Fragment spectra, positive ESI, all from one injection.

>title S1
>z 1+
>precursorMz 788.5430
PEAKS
311.257 = 14 <C19H35O3+>
313.274 = 1
335.257 = 11 <C21H35O3+>
337.273 = 100 <C21H37O3+>
339.289 = 12 <C21H39O3+>
361.276 = 1
363.289 = 14 <C23H39O3+>
572.472 = 1
599.503 = 4
735.496 = 5 <C42H72O8P+ (loss of 2 H2O + NH3)>
753.505 = 17 <C42H74O9P+ (loss of H2O + NH3)>
770.504 = 3
771.513 = 45 <C42H76O10P+ (loss of NH3)>
788.539 = 54 <C42H79NO10P+ precursor>
$$$$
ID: Ion C42H79NO10P+, likely [M+NH4]+ of C42H75O10P; structure open. Confidence 0.91. Observed at 293 s.

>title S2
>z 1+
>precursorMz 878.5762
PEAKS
518.495 = 2
536.501 = 3
601.518 = 100 <C39H69O4+>
860.606 = 5
861.547 = 16 <C45H82O13P+ (loss of NH3)>
878.572 = 29 <C45H85NO13P+ precursor>
$$$$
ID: Level 3: PI 36:3 | C45H81O13P | [M+NH4]+. Observed at 336 s.

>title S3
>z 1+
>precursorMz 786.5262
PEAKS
184.073 = 4
219.176 = 4
220.177 = 4
221.181 = 1
599.591 = 1
601.516 = 69 <C39H69O4+>
645.486 = 7 <C36H70O7P+>
667.432 = 1
726.494 = 1
726.524 = 1
727.485 = 1
728.522 = 14 <C40H75NO8P+ (loss of C2H2O2)>
768.553 = 1
786.527 = 100 <C42H77NO10P+ precursor>
$$$$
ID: Lipid: PS 36:3 (C42H76NO10P, [M+H]+). Only the total of carbons and double bonds is known. Observed at 332 s.

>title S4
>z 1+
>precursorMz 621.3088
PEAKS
215.142 = 2 <C15H19O+>
223.051 = 5
241.062 = 1
243.175 = 1
271.205 = 4 <C19H27O+>
279.114 = 5
297.125 = 1
335.176 = 6
397.058 = 2 <C17H19O7P2+>
433.156 = 2 <C19H31O7P2+>
453.122 = 8 <C21H27O7P2+>
509.184 = 28 <C25H35O7P2+>
565.247 = 20 <C29H43O7P2+ (loss of C4H8)>
621.309 = 100 <C33H51O7P2+ precursor>
$$$$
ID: Ion C33H51O7P2+, likely [M+H]+ of C33H50O7P2; structure open. Class: Benzene and substituted derivatives. Confidence 0.94. Observed at 286 s.
Structure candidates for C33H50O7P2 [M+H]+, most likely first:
CC(C)(C)c1ccc(OP2OCC3(CO2)COP(=O)(Oc2ccc(C(C)(C)C)cc2C(C)(C)C)OC3)c(C(C)(C)C)c1 0.30
CC(C)(C)c1ccc(OP2(=O)OCC3(CO2)COP(=O)(c2ccc(C(C)(C)C)cc2C(C)(C)C)OC3)c(C(C)(C)C)c1 (in silico) 0.04
other 0.66

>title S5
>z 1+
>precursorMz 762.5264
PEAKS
184.072 = 5
341.303 = 1
577.517 = 100 <C37H69O4+>
621.487 = 4 <C34H70O7P+>
762.532 = 55 <C40H77NO10P+ precursor>
$$$$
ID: Ion formula C40H77NO10P+; adduct and structure open. Class: Glycerophospholipids. Confidence 1.00. Observed at 355 s.

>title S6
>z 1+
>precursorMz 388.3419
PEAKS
57.072 = 2
71.088 = 3
83.051 = 2
101.061 = 9
111.043 = 16 <C6H7O2+>
129.055 = 53 <C6H9O3+>
147.065 = 17 <C6H11O4+>
177.109 = 1
241.179 = 15
259.190 = 21 <C14H27O4+>
370.130 = 2
371.227 = 7
371.315 = 100 <C22H43O4+ (loss of NH3)>
388.341 = 19 <C22H46NO4+ precursor>
$$$$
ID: Ion formula C22H46NO4+; adduct and structure open. Confidence 1.00. Observed at 248 s.

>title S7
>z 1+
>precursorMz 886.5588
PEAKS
295.249 = 3
385.274 = 79
387.288 = 72 <C25H39O3+>
391.282 = 3
523.282 = 3
697.526 = 7
698.531 = 8
828.543 = 6
828.557 = 8
828.592 = 7
851.520 = 34 <C50H76O9P+ (loss of H2O + NH3)>
851.628 = 2
869.532 = 35 <C50H78O10P+ (loss of NH3)>
886.559 = 100 <C50H81NO10P+ precursor>
$$$$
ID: Ion C50H81NO10P+, likely [M+NH4]+ of C50H77O10P; structure open. Confidence 0.96. Observed at 300 s.

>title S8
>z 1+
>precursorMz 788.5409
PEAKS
184.074 = 3
339.291 = 1
352.282 = 1
589.517 = 3
603.534 = 88 <C39H71O4+>
647.504 = 30
730.538 = 4 <C40H77NO8P+ (loss of C2H2O2)>
730.594 = 1
788.538 = 100 <C42H79NO10P+ precursor>
$$$$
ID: Fragments are those of a phosphatidylserine. Mass fits PS 36:2, C42H78NO10P, as [M+H]+. Observed at 356 s.

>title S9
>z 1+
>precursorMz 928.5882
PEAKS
341.306 = 1
628.549 = 1
651.532 = 100
756.542 = 2
911.526 = 2
911.562 = 15 <C49H84O13P+ (loss of NH3)>
911.615 = 1
928.585 = 23 <C49H87NO13P+ precursor>
$$$$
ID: Lipid: PI 40:6 (C49H83O13P, [M+NH4]+). Observed at 353 s.

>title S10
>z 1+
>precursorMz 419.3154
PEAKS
57.074 = 7
71.088 = 20
85.103 = 12
121.027 = 1
127.149 = 14 <C9H19+>
149.023 = 81 <C8H5O3+>
167.035 = 3
275.164 = 21 <C17H23O3+>
293.175 = 10 <C17H25O4+>
419.315 = 100 <C26H43O4+ precursor>
$$$$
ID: Ion formula C26H43O4+; adduct and structure open. Confidence 0.99. Observed at 288 s.

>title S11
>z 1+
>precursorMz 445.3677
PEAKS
137.059 = 2 <C8H9O2+>
151.076 = 3
165.090 = 10 <C10H13O2+>
193.082 = 3
193.121 = 3 <C12H17O2+>
203.108 = 3
307.291 = 2
385.344 = 2 <C27H45O+ (loss of C2H4O2)>
399.364 = 4 <C28H47O+ (loss of CH2O2)>
403.358 = 5 <C27H47O2+ (loss of C2H2O)>
417.371 = 6 <C28H49O2+ (loss of CO)>
427.358 = 21 <C29H47O2+ (loss of H2O)>
428.378 = 6
445.370 = 100 <C29H49O3+ precursor>
$$$$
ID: Ion formula C29H49O3+; adduct and structure open. Confidence 0.96. Observed at 354 s.

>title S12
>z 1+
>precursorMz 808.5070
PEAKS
184.070 = 1
313.277 = 1
590.322 = 1
621.531 = 1
623.501 = 45
649.505 = 1
667.428 = 2
667.531 = 1
726.504 = 11 <C40H73NO8P+ (loss of C4H2O2)>
750.561 = 1
790.518 = 1
790.559 = 2
808.503 = 100 <C44H75NO10P+ precursor>
$$$$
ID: PS 38:6, C44H74NO10P, [M+H]+; phosphatidylserine by its class-specific fragments. Observed at 318 s.

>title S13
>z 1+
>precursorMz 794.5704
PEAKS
184.074 = 14 <C5H15NO4P+>
577.520 = 3 <C37H69O4+>
578.520 = 17
603.533 = 1 <C39H71O4+>
604.540 = 2 <C35H75NO4P+>
605.538 = 11
735.552 = 1
736.567 = 4 <C43H79NO6P+ (loss of C2H2O2)>
777.546 = 4 <C45H78O8P+ (loss of NH3)>
794.569 = 100 <C45H81NO8P+ precursor>
$$$$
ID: Precursor ion composition C45H81NO8P+; no structure assigned. Observed at 358 s.

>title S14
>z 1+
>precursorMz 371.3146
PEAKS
57.071 = 4 <C4H9+>
59.063 = 10
71.093 = 4
88.112 = 5
101.060 = 10 <C5H9O2+>
111.044 = 21 <C6H7O2+>
129.054 = 65 <C6H9O3+>
147.065 = 15 <C6H11O4+>
241.180 = 17 <C14H25O3+>
259.189 = 26 <C14H27O4+>
268.268 = 3
354.332 = 5
355.066 = 3
371.317 = 100 <C22H43O4+ precursor>
$$$$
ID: C22H42O4, [M+H]+: Di(2-ethylhexyl) adipate or an isomer (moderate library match). CCCCC(CC)COC(=O)CCCCC(=O)OCC(CC)CCCC. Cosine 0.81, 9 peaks. Observed at 248 s.

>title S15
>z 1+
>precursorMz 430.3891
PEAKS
98.099 = 1
156.138 = 3 <C9H18NO+>
174.148 = 10 <C9H20NO2+>
297.278 = 15 <C19H37O2+>
351.340 = 2
412.373 = 1
413.372 = 1
430.388 = 100 <C25H52NO4+ precursor>
$$$$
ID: Ion C25H52NO4+, likely [M+H]+ of C25H51NO4; structure open. Confidence 0.98. Observed at 250 s.
Structure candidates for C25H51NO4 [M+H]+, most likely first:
CCCCCCCCCCCCCCCC(=O)OC(C)CN(CC(C)O)CC(C)O (in silico) 0.17
other 0.83

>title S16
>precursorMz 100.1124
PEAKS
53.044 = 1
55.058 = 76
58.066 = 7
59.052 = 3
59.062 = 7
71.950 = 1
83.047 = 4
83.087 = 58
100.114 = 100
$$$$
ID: Unassigned. Observed at 245 s.

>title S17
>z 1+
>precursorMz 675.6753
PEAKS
303.305 = 5 <C22H39+>
321.315 = 11 <C22H41O+>
338.342 = 100 <C22H44NO+>
675.675 = 46 <C44H87N2O2+ precursor>
$$$$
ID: Ion formula C44H87N2O2+; adduct and structure open. Class: Fatty Acyls. Confidence 0.98. Observed at 274 s.

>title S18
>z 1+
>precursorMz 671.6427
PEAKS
123.117 = 1
161.133 = 1
198.185 = 2
212.201 = 2
219.212 = 1
226.216 = 1
240.230 = 1
254.248 = 2
263.235 = 1
301.288 = 11 <C22H37+>
319.299 = 45 <C22H39O+>
336.326 = 100 <C22H42NO+>
549.737 = 1
671.642 = 74 <C44H83N2O2+ precursor>
$$$$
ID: Ion formula C44H83N2O2+; adduct and structure open. Confidence 0.98. Observed at 228 s.

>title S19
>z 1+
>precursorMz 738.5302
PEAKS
88.113 = 2
118.123 = 2
184.072 = 4
313.272 = 1
372.378 = 3
373.385 = 3
549.485 = 100 <C35H65O4+>
555.439 = 2
595.467 = 2
596.464 = 1
597.471 = 12 <C35H65O7+>
721.495 = 11
726.498 = 2
$$$$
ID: Fragments are those of a phosphatidylglycerol (or its isomer BMP). Mass fits PG 32:1, C38H73O10P, as [M+NH4]+. Observed at 320 s.

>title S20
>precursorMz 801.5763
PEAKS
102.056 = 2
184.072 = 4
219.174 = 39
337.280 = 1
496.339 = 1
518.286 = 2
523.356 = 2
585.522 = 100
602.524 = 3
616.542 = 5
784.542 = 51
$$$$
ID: No annotation. Observed at 358 s.

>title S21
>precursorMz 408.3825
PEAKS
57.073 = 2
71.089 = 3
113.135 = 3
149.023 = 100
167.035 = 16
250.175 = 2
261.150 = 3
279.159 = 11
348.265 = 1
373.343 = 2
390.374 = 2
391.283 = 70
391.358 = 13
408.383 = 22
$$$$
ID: No annotation. Observed at 222 s.

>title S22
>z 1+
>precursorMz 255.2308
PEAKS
57.069 = 17 <C4H9+>
59.062 = 11
83.090 = 10
93.070 = 14 <C7H9+>
107.076 = 23
131.084 = 13
149.133 = 23
154.085 = 28
163.151 = 24
167.144 = 14 <C11H19O+ (loss of C5H12O)>
213.121 = 11
219.210 = 27 <C16H27+ (loss of 2 H2O)>
219.225 = 16
237.223 = 100 <C16H29O+ (loss of H2O)>
$$$$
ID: Ion formula C16H31O2+; adduct and structure open. Confidence 0.96. Observed at 298 s.

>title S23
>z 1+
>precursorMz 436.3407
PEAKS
71.088 = 2
100.114 = 4
113.132 = 4 <C8H17+>
149.023 = 40 <C8H5O3+>
167.033 = 9 <C8H7O4+>
249.171 = 2
261.149 = 5
278.177 = 3 <C16H24NO3+>
279.164 = 9
391.287 = 44 <C24H39O4+ (loss of C2H7N)>
401.329 = 4
418.327 = 2
419.330 = 8
436.341 = 100 <C26H46NO4+ precursor>
$$$$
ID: Ion C26H46NO4+, likely [M+NH4]+ of C26H42O4; structure open. Confidence 0.92. Observed at 223 s.

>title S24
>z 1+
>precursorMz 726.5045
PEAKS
146.981 = 2 <C2H5NaO4P+>
521.455 = 4
543.436 = 11
667.428 = 17 <C35H65NaO8P+ (loss of C3H9N)>
726.501 = 100 <C38H74NNaO8P+ precursor>
$$$$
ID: [M+Na]+ of PC 30:1, C38H74NO8P. Confidence 0.98. Observed at 320 s.

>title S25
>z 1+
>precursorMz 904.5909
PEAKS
627.532 = 100 <C41H71O4+>
887.563 = 18 <C47H84O13P+ (loss of NH3)>
904.588 = 17 <C47H87NO13P+ precursor>
$$$$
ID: Ion C47H87NO13P+, likely [M+NH4]+ of C47H83O13P; structure open. Confidence 1.00. Observed at 338 s.

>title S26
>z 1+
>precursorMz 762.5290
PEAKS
184.072 = 7 <C5H15NO4P+>
264.266 = 3
309.242 = 4
339.290 = 5 <C21H39O3+>
502.491 = 2
573.486 = 100 <C37H65O4+>
675.547 = 9
682.560 = 27 <C40H76NO7+ (loss of HPO3)>
703.419 = 3
703.439 = 3
703.510 = 5
704.513 = 18
745.506 = 15 <C40H74O10P+ (loss of NH3)>
750.500 = 2
$$$$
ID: Ion formula C40H77NO10P+; adduct and structure open. Class: Glycerophospholipids. Confidence 0.97. Observed at 303 s.

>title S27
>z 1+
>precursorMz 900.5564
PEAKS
100.113 = 1
313.273 = 1
623.502 = 100
726.507 = 2
883.534 = 20 <C47H80O13P+ (loss of NH3)>
900.561 = 35 <C47H83NO13P+ precursor>
$$$$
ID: Fragments are those of a phosphatidylinositol. Mass fits PI 38:6, C47H79O13P, as [M+NH4]+. Observed at 315 s.

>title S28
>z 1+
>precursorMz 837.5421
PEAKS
184.076 = 2
577.517 = 100 <C37H69O4+>
651.539 = 7 <C36H75O9+>
652.537 = 38
706.507 = 3
706.541 = 8
734.411 = 2
750.534 = 1
750.577 = 3
777.470 = 8
777.525 = 2
819.533 = 3
820.570 = 1
837.548 = 54 <C43H82O13P+ precursor>
$$$$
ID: Ion C43H82O13P+, likely [M+H]+ of C43H81O13P; structure open. Confidence 0.92. Observed at 346 s.

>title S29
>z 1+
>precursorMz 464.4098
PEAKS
74.098 = 3
139.076 = 2
149.025 = 2
153.090 = 2
169.087 = 12 <C9H13O3+>
223.173 = 2
237.183 = 1
279.231 = 1
343.015 = 1
387.358 = 2
405.374 = 100 <C27H49O2+ (loss of C2H5NO)>
429.375 = 7 <C29H49O2+ (loss of H2O + NH3)>
447.120 = 1
447.384 = 53 <C29H51O3+ (loss of NH3)>
$$$$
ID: Ion formula C29H54NO3+; adduct and structure open. Confidence 0.99. Observed at 334 s.

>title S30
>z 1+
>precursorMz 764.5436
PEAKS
184.073 = 1
575.503 = 100 <C37H67O4+>
706.525 = 7
747.514 = 12 <C40H76O10P+ (loss of NH3)>
752.518 = 2
764.542 = 23 <C40H79NO10P+ precursor>
$$$$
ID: phosphatidylglycerol (or its isomer BMP); PG 34:2; C40H75O10P; [M+NH4]+. Sum composition; the individual chains are not resolved. Observed at 328 s.

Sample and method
Run type: pooled QC
Data set: Metabolomics Workbench ST000819 - GNPS - Looking for changes in lipid levels with knock out of ACADM (shACADM) (part II)
Tags: Metabolomics Workbench, ST000819, MS analysis
Repository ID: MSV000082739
